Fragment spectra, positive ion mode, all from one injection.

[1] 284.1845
56.9647:2 57.0332:2 57.0694:4[C4H9+] 60.0803:9[C3H10N+] 67.0538:2 81.0694:2 84.9589:5 85.0276:100[C4H5O2+] 88.0751:3 95.0847:12[C7H11+] 102.0901:2 123.0794:5[C8H11O+] 144.1012:3 225.1102:5[C12H17O4+ (C3H9N lost)] 268.9774:7 269.9768:3 271.9949:2 272.9904:2 284.1842:6[C15H26NO4+ precursor]
Annotation: Fragments are those of a acylcarnitine. Mass fits CAR 8:2, C15H25NO4, as [M+H]+. RT 9.6 min.

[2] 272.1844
55.0175:4[C3H3O+] 57.0694:2 58.0395:2 60.0804:4 60.9708:2 73.0277:2 83.0846:3 84.9589:11 85.0276:100[C4H5O2+] 107.9660:4 111.0796:10[C7H11O+] 128.1024:2 129.0908:3 213.1111:9[C11H17O4+ (C3H9N lost)] 272.1847:8[C14H26NO4+ precursor]
Annotation: [M+H]+ of CAR 7:1, C14H25NO4 (rule-based lipid annotation). RT 9.7 min.

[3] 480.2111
108.0797:6[C7H10N+] 152.0695:16[C8H10NO2+] 166.0848:7[C9H12NO2+] 194.0800:40[C10H12NO3+] 225.1006:10[C14H13N2O+] 227.1169:9[C14H15N2O+] 267.1118:39[C16H15N2O2+] 282.1112:9[C17H16NO3+] 285.1221:100[C16H17N2O3+] 286.1297:8 287.1375:5[C16H19N2O3+] 315.1486:5 329.1637:12 343.1438:8 357.1586:38 375.1686:20[C23H23N2O3+] 385.1537:10 403.1626:5[C24H23N2O4+ (C2H7NO2 lost)] 417.1778:5[C25H25N2O4+ (CH5NO2 lost)] 435.1914:17 463.1842:8[C26H27N2O6+ (NH3 lost)] 480.2116:29[C26H30N3O6+ precursor]
Annotation: C26H30N3O6+; most likely C26H29N3O6 as [M+H]+. No structure assigned. (p = 0.95). RT 10.0 min.
Possible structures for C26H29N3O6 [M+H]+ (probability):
C=CC1=C(C)C(=Cc2[nH]c(Cc3[nH]c(C=O)c(C)c3CCC(=O)O)c(CCC(=O)O)c2C)NC1=O 0.11
C=CC1=C(C)C(=O)NC1=Cc1[nH]c(Cc2[nH]c(C=O)c(C)c2CCC(=O)O)c(CCC(=O)O)c1C 0.09
something else 0.80

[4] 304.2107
55.0539:8[C4H7+] 57.0694:4[C4H9+] 60.0803:13[C3H10N+] 67.0536:10[C5H7+] 69.0691:4[C5H9+] 79.0531:4[C6H7+] 81.0693:9[C6H9+] 84.9589:5 85.0276:100[C4H5O2+] 86.0310:30 93.0693:9[C7H9+] 95.0849:10[C7H11+] 107.0851:9[C8H11+] 119.0838:5[C9H11+] 120.0798:19[C8H10N+] 121.1000:10[C9H13+] 125.0950:4[C8H13O+] 131.0845:4[C10H11+] 133.1008:5[C10H13+] 145.0486:9[C6H9O4+] 147.1159:4[C11H15+] 190.0960:5
Annotation: acylcarnitine; CAR 8:0;O; C15H29NO5; [M+H]+. RT 10.1 min.

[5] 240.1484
51.0655:2 65.9483:1 65.9771:1 84.9588:4 91.0541:2[C7H7+ (*c1ccccc1C)] 93.0567:3 106.0642:31[C7H8N+ (*Nc1ccccc1C)] 108.0798:59[C7H10N+ (*Nc1ccccc1C)] 114.0651:2 116.0485:10[C8H6N+] 133.0750:61[C8H9N2+ (*C(=N)Nc1ccccc1C)] 134.0588:4 208.0969:2 223.1221:21[C15H15N2+ (NH3 lost)] 226.0411:3 240.1483:100[C15H18N3+ precursor]
Annotation: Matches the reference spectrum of Ditolylguanidine. Formula C15H17N3, ion [M+H]+, structure Cc1ccccc1NC(=N)Nc1ccccc1C. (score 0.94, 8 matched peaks). RT 10.1 min.

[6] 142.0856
55.0173:9[C3H3O+ (C4H9NO lost)] 55.0538:19[C4H7+ (C3H5NO2 lost)] 56.0489:14[C3H6N+ (C4H6O2 lost)] 56.9644:8 58.0647:8[C3H8N+ (C4H4O2 lost)] 64.9265:5 68.0488:25[C4H6N+ (C3H6O2 lost)] 69.0692:10[C5H9+ (C2H3NO2 lost)] 70.0645:32[C4H8N+ (C3H4O2 lost)] 72.0440:8[C3H6NO+ (C4H6O lost)] 82.0646:13[C5H8N+ (C2H4O2 lost)] 84.0435:6[C4H6NO+ (C3H6O lost)] 84.0800:80[C5H10N+ (C2H2O2 lost)] 86.0594:6[C4H8NO+ (C3H4O lost)] 96.0436:19[C5H6NO+ (C2H6O lost)] 96.0800:33[C6H10N+ (CH2O2 lost)] 114.0904:100[C6H12NO+ (CO lost)] 115.0534:18 124.0378:7 124.0745:9[C7H10NO+ (H2O lost)] 130.9807:11 142.0854:53[C7H12NO2+ precursor]
Annotation: The ion is C7H12NO2+. (p = 1.00). RT 10.2 min.

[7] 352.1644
72.0801:4 95.0856:2 120.0798:100[C8H10N+ phenylalanine immonium] 130.0645:2[C9H8N+ indolylmethyl (quinolinium)] 146.0592:6[C9H8NO+] 159.0910:5[C10H11N2+ tryptophan immonium] 175.0855:4[C10H11N2O+] 188.0695:49[C11H10NO2+ (*C(Cc1c[nH]c2ccccc12)C(=O)O)] 205.0959:17[C11H13N2O2+ (*NC(Cc1c[nH]c2ccccc12)C(=O)O)] 338.2078:2
Annotation: [M+H]+, C20H21N3O3, NC(Cc1ccccc1)C(=O)NC(Cc1c[nH]c2ccccc12)C(=O)O, H-phe-trp-oh [level 2]. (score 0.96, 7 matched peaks). RT 10.4 min.

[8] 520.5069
73.0462:51 86.0957:16 91.0566:50 107.9659:31 120.0799:16[C8H10N+] 129.1012:15 147.1118:14 149.0438:38 167.0544:76 168.0547:14 225.0416:12 264.2670:41[C18H34N+] 280.2622:21[C18H34NO+] 294.1799:20 299.0606:100 300.0609:94 301.0586:49 344.9745:21 345.9757:23 346.9727:18 502.4959:31[C34H64NO+ (H2O lost)] 520.5087:19[C34H66NO2+ precursor]
Annotation: Cer 18:1;O2/16:0, C34H67NO3, [M+H-H2O]+; ceramide by its class-specific fragments. RT 10.5 min.

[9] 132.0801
55.9339:5 55.9448:7 56.0491:2 58.0648:1 69.0693:5 71.9396:1 79.0535:2[C6H7+ (C3H3N lost)] 86.0051:3 86.0594:2 86.0957:30 91.0534:3[C7H7+ (C2H3N lost)] 95.0483:4 103.0532:2[C8H7+ (CH3N lost)] 103.9104:2 104.0487:2[C7H6N+ (C2H4 lost)] 105.0441:1 105.0690:10[C8H9+ (HCN lost)] 115.0534:15[C9H7+ (NH3 lost)] 117.0564:48[C8H7N+•] 117.9448:2 130.0642:11 132.0798:100[C9H10N+ precursor]
Annotation: The ion is C9H10N+. Likely class: Indoles and derivatives. (p = 1.00). RT 10.6 min.

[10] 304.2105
55.0537:6[C4H7+] 57.0694:5[C4H9+] 60.0803:12[C3H10N+] 67.0538:6[C5H7+] 81.0691:9[C6H9+] 83.0848:6[C6H11+] 84.9589:4 85.0276:100[C4H5O2+] 86.0310:34 93.0690:7[C7H9+] 95.0849:6[C7H11+] 103.0381:4[C4H7O3+] 105.0685:3 107.0845:5[C8H11+] 120.0798:5[C8H10N+] 121.1002:5[C9H13+] 125.0950:4 126.0985:3 133.1005:5[C10H13+] 144.1005:3 145.0490:6[C6H9O4+] 205.1952:3
Annotation: acylcarnitine; CAR 8:0;O; C15H29NO5; [M+H]+. RT 10.6 min.

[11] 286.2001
55.0537:4 56.0571:1 57.0330:1 60.0802:9[C3H10N+] 61.0835:2 85.0275:100[C4H5O2+] 86.0309:36 97.1003:3 98.1037:2 144.1008:2 145.1040:1 227.1261:2 228.1299:6 241.0732:1
Annotation: Fragments are those of a acylcarnitine. Mass fits CAR 8:1, C15H27NO4, as [M+H]+. RT 11.2 min.

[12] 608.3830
80.9475:5 87.0433:11[C4H7O2+] 89.0589:100[C4H9O2+ (*CCOCCO)] 104.0522:5 107.9657:11 133.0849:61[C6H13O3+ (*CCOCCOCCO)] 177.1111:16[C8H17O4+ (*CCOCCOCCOCCO)] 321.8271:4 351.3884:5 360.1553:6
Annotation: Best structure, with high confidence: HO-PEG13-OH, OCCOCCOCCOCCOCCOCCOCCOCCOCCOCCOCCOCCOCCO (C26H54O14, [M+NH4]+). (p = 0.95). RT 11.5 min.
Possible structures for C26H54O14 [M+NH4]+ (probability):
HO-PEG13-OH, OCCOCCOCCOCCOCCOCCOCCOCCOCCOCCOCCOCCOCCO 0.95
something else 0.05

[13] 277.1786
56.9642:11 57.0693:36[C4H9+] 69.0692:4[C5H9+] 79.0530:4 80.9470:4 81.0691:4 84.9589:6 92.0699:3 93.0692:5[C7H9+] 95.0844:6[C7H11+] 107.0850:5[C8H11+] 107.9661:5 135.1160:3 151.8760:3 179.1054:24[C11H15O2+ (C6H10O lost)] 191.0592:3 217.0741:4 232.9646:3 235.1680:100[C15H23O2+ (C2H2O lost)] 235.1953:5 252.2288:3 277.1785:40[C17H25O3+ precursor]
Annotation: The ion is C17H25O3+. (p = 1.00). RT 11.5 min.

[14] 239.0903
55.0171:8[C3H3O+] 69.0326:3 79.0532:3[C6H7+] 91.0532:7[C7H7+] 93.0688:5[C7H9+] 105.0687:7[C8H9+] 119.0480:5[C8H7O+] 119.0844:4[C9H11+] 133.0636:7[C9H9O+] 147.0429:2[C9H7O2+ (C3H8O3 lost)] 147.0793:9[C10H11O+ (C2H4O4 lost)] 149.0950:3[C10H13O+ (C2H2O4 lost)] 151.0378:3 161.0586:4[C10H9O2+ (C2H6O3 lost)] 165.0535:19 175.0742:7[C11H11O2+ (CH2O2 + H2O lost)] 178.0615:2 179.0692:85[C10H11O3+ (C2H4O2 lost)] 193.0849:100[C11H13O3+ (CH2O2 lost)] 221.0800:6[C12H13O4+ (H2O lost)] 225.0419:2 239.0904:6[C12H15O5+ precursor]
Annotation: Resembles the [M+H]+ spectrum of 7,8-dihydroxy-3,5,7-trimethyl-8H-isochromen-6-one (CC1=CC2=C(C)C(=O)C(C)(O)C(O)C2=CO1, m/z 223.0965); the precursor differs by +O. So [M+H]+ of C12H14O5. The link is tentative. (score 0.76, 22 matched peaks). RT 11.7 min.

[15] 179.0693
55.0174:20[C3H3O+] 56.9643:15 65.0380:14[C5H5+] 67.0536:14[C5H7+] 69.0329:32[C4H5O+] 77.0379:11[C6H5+] 79.0535:83[C6H7+] 81.0691:10[C6H9+ (C4H2O3 lost)] 91.0534:89[C7H7+ (C3H4O3 lost)] 93.0690:17[C7H9+ (C3H2O3 lost)] 95.0483:32[C6H7O+ (C4H4O2 lost)] 95.0847:7[C7H11+ (C3O3 lost)] 103.0534:38[C8H7+ (C2H4O3 lost)] 105.0438:11 105.0690:100[C8H9+ (C2H2O3 lost)] 109.0639:7[C7H9O+ (C3H2O2 lost)] 115.0533:8[C9H7+ (CH2O2 + H2O lost)] 119.0482:52[C8H7O+ (C2H4O2 lost)] 133.0638:69[C9H9O+ (CH2O2 lost)] 151.0740:8[C9H11O2+ (CO lost)] 161.0585:27[C10H9O2+ (H2O lost)] 179.0686:67[C10H11O3+ precursor]
Annotation: The ion is C10H11O3+. May be an in-source fragment. (p = 1.00). RT 11.7 min.

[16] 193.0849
55.0174:71[C3H3O+] 55.0537:16[C4H7+] 56.9643:45 67.0536:19[C5H7+] 69.0329:25[C4H5O+] 79.0534:28[C6H7+] 81.0691:18[C6H9+] 91.0534:71[C7H7+] 93.0690:35[C7H9+] 95.0482:20[C6H7O+ (C5H6O2 lost)] 105.0690:31[C8H9+ (C3H4O3 lost)] 109.0639:14[C7H9O+ (C4H4O2 lost)] 119.0845:33[C9H11+ (C2H2O3 lost)] 133.0640:12[C9H9O+ (C2H4O2 lost)] 147.0430:37[C9H7O2+ (C2H6O lost)] 147.0794:46[C10H11O+ (CH2O2 lost)] 151.0381:18[C8H7O3+ (C3H6 lost)] 165.0536:78[C9H9O3+ (C2H4 lost)] 171.0126:20 175.0740:18[C11H11O2+ (H2O lost)] 178.0611:21[C10H10O3+•] 193.0849:100[C11H13O3+ precursor]
Annotation: The ion is C11H13O3+. May be an in-source fragment. (p = 0.99). RT 11.7 min.

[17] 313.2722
55.0537:4[C4H7+] 57.0330:13[C3H5O+] 57.0693:31[C4H9+] 60.0802:11 67.0535:11[C5H7+] 69.0692:6[C5H9+] 71.0848:17[C5H11+] 81.0691:10[C6H9+] 83.0847:7[C6H11+] 85.0275:100[C4H5O2+] 85.1003:9[C6H13+] 86.0309:30 95.0846:11[C7H11+] 109.1002:12[C8H13+] 110.1034:6 253.0850:6 254.1451:4 266.9976:4 283.0291:13 299.0604:36 300.0621:5 313.2722:12[C19H37O3+ precursor]
Annotation: The ion is C19H37O3+. May be an in-source fragment. (p = 0.99). RT 12.3 min.

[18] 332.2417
57.0330:1 60.0802:11[C3H10N+] 69.0692:4[C5H9+] 85.0275:100[C4H5O2+] 103.0380:3 135.1158:3 136.0746:2 144.1008:4 145.0485:7[C6H9O4+] 148.0746:2 153.1263:4 174.0902:3 188.0695:1 191.0803:5 215.1167:2 216.1008:2 231.1115:1 255.1577:3 269.1270:1 273.1683:2 315.1327:1 332.2419:26[C17H34NO5+ precursor]
Annotation: Level 3: CAR 10:0;O | C17H33NO5 | [M+H]+. RT 12.3 min.

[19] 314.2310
57.0332:2 60.0804:10[C3H10N+] 61.0838:2 69.0694:3 70.0728:1 85.0278:100[C4H5O2+] 86.0312:29 135.1162:1 136.1196:2 144.1013:2 145.1046:1 153.1267:1 154.1301:2 255.1582:1 256.1616:5
Annotation: acylcarnitine; CAR 10:1; C17H31NO4; [M+H]+. Double-bond position and branching are not determined. RT 12.3 min.

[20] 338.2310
55.0538:4 57.0330:4 60.0803:16[C3H10N+] 67.0536:5[C5H7+] 69.0692:3 79.0535:7[C6H7+] 81.0692:7[C6H9+] 83.0848:3 85.0276:100[C4H5O2+] 93.0691:15[C7H9+] 95.0846:5[C7H11+] 107.0847:7[C8H11+] 133.1003:5[C10H13+] 135.1159:15[C10H15+] 144.1008:5[C7H14NO2+] 149.1314:5[C11H17+] 157.0484:3 159.1157:3 177.1264:6[C12H17O+] 279.1566:7[C16H23O4+ (C3H9N lost)] 323.1144:3 338.2311:24[C19H32NO4+ precursor]
Annotation: Lipid: CAR 12:3 (C19H31NO4, [M+H]+). RT 12.3 min.

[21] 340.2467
55.0537:2 57.0329:2 57.0692:1 58.0645:3 59.0723:4 60.0801:11[C3H10N+] 67.0536:3 69.0692:2 73.0459:3 81.0690:6[C6H9+] 83.0847:1 85.0275:100[C4H5O2+] 91.0563:7 95.0845:8[C7H11+] 109.1001:2 135.1156:1 137.1313:3 144.1005:4 161.1310:2 179.1417:2 281.1728:4 340.2463:15[C19H34NO4+ precursor]
Annotation: acylcarnitine; CAR 12:2; C19H33NO4; [M+H]+. RT 12.3 min.

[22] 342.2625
55.0538:1 57.0331:2 60.0803:10[C3H10N+] 81.0692:1 83.0848:2 85.0276:100[C4H5O2+] 97.1003:2 144.1008:3 163.1470:2 181.1575:3 283.1887:5[C16H27O4+ (C3H9N lost)] 342.2619:17[C19H36NO4+ precursor]
Annotation: Fragments are those of a acylcarnitine. Mass fits CAR 12:1, C19H35NO4, as [M+H]+. Double-bond position and branching are not determined. RT 12.4 min.

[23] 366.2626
55.0536:3 57.0330:2 58.0646:2 60.0802:17[C3H10N+] 67.0536:5[C5H7+] 69.0692:4 79.0535:6[C6H7+] 81.0691:6[C6H9+] 85.0275:100[C4H5O2+] 91.0535:3 93.0690:9[C7H9+] 95.0847:6[C7H11+] 107.0846:7[C8H11+] 109.1002:2 121.1000:6[C9H13+] 144.1009:4[C7H14NO2+] 163.1470:6[C12H19+] 187.1479:2 281.1344:7 287.1244:3 307.1892:5 366.2628:27[C21H36NO4+ precursor]
Annotation: acylcarnitine; CAR 14:3; C21H35NO4; [M+H]+. RT 12.4 min.

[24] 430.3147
60.0804:18[C3H10N+] 67.0537:24[C5H7+] 73.0462:87 79.0534:27[C6H7+] 81.0693:22[C6H9+] 85.0277:79[C4H5O2+] 86.0956:25[C5H12N+] 91.0565:100 92.0561:15 93.0690:36[C7H9+] 95.0852:23[C7H11+] 98.9833:66 99.0431:19[C5H7O2+] 105.0693:17[C8H9+] 107.0847:15[C8H11+] 149.0443:19[C5H9O5+] 167.0545:54[C5H11O6+] 168.0548:18[C12H8O+•] 256.1910:22 359.0273:35 360.0277:88 361.0254:34
Annotation: [M+H]+ of CAR 16:1;O2, C23H43NO6 (rule-based lipid annotation). RT 12.4 min.

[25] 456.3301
60.0801:27[C3H10N+] 67.0536:7[C5H7+] 81.0689:9[C6H9+] 83.0845:7[C6H11+] 85.0274:100[C4H5O2+] 93.0689:9[C7H9+] 95.0843:10[C7H11+] 107.0844:7[C8H11+] 121.0998:19[C9H13+] 133.0998:5[C10H13+] 135.1154:12[C10H15+] 144.1003:7[C7H14NO2+] 147.1153:4 149.1312:6[C11H17+] 161.1307:4 277.2140:22[C18H29O2+] 279.1911:9 280.1942:23 281.1703:15 361.2335:5[C22H33O4+ (C3H13NO2 lost)] 379.2433:8 456.3288:73[C25H46NO6+ precursor]
Annotation: acylcarnitine; CAR 18:2;O2; C25H45NO6; [M+H]+. RT 12.4 min.

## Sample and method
Organism: Homo sapiens
Mass spectrometer: Orbitrap Fusion Lumos
Run details: material: plasma (NIST RM 8231 suite); method: C18 HSS T3, positive mode; group: suite 3 material A; extract: cold ethanol protein precipitation
Title: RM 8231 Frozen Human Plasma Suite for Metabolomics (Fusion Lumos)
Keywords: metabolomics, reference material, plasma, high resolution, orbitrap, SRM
